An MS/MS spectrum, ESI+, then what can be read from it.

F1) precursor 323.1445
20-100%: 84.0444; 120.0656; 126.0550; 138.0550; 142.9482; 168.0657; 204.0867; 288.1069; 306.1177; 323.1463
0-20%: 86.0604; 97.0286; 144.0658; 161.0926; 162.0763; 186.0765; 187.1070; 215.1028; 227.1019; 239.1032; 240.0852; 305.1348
Ion C12H23N2O8+, likely [M+H]+ of C12H22N2O8; structure open. Confidence 0.94. Eluted at 0.3 min.
Chance of each structure for C12H22N2O8 [M+H]+: 3-O-(N-acetyl-glucosaminyl)-threonine, CC(=O)NC1C(OC(C)C(N)C(=O)O)OC(CO)C(O)C1O, p=0.09; CC(NC(=O)C(C)OC1C(N)C(O)OC(CO)C1O)C(=O)O, p=0.04; NC1C(OC2C3COC(O3)C(N)C2O)OC(CO)C(O)C1O, p=0.03; not listed, p=0.84
Peaks: m/z 323.1463 C12H23N2O8+ (precursor); m/z 306.1177 C12H20NO8+ (loss of NH3); m/z 305.1348 C12H21N2O7+ (loss of H2O); m/z 288.1069 C12H18NO7+ (loss of H2O + NH3); m/z 239.1032 C11H15N2O4+ (loss of CH8O4); m/z 227.1019 C10H15N2O4+ (loss of C2H8O4); m/z 215.1028 C9H15N2O4+ (loss of C3H8O4); m/z 204.0867 C8H14NO5+ (loss of C4H9NO3); m/z 187.1070 C8H15N2O3+ (loss of C4H8O5); m/z 186.0765 C8H12NO4+ (loss of C4H11NO4); m/z 168.0657 C8H10NO3+ (loss of C4H13NO5); m/z 162.0763 C6H12NO4+ (loss of C6H11NO4); m/z 161.0926 C6H13N2O3+ (loss of C6H10O5); m/z 144.0658 C6H10NO3+ (loss of C6H13NO5); m/z 138.0550 C7H8NO2+ (loss of C5H15NO6); m/z 126.0550 C6H8NO2+ (loss of C6H15NO6); m/z 120.0656 C4H10NO3+; m/z 97.0286 C5H5O2+; m/z 86.0604 C4H8NO+; m/z 84.0444 C4H6NO+

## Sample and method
Source given for the study: environmental samples
Acquired on: Q Exactive
Preparation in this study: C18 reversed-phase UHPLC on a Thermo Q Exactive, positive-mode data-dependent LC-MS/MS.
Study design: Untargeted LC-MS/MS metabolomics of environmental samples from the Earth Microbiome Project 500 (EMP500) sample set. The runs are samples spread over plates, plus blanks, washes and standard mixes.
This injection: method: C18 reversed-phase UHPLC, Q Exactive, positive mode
Title: EMP 500 Metabolomics
Keywords: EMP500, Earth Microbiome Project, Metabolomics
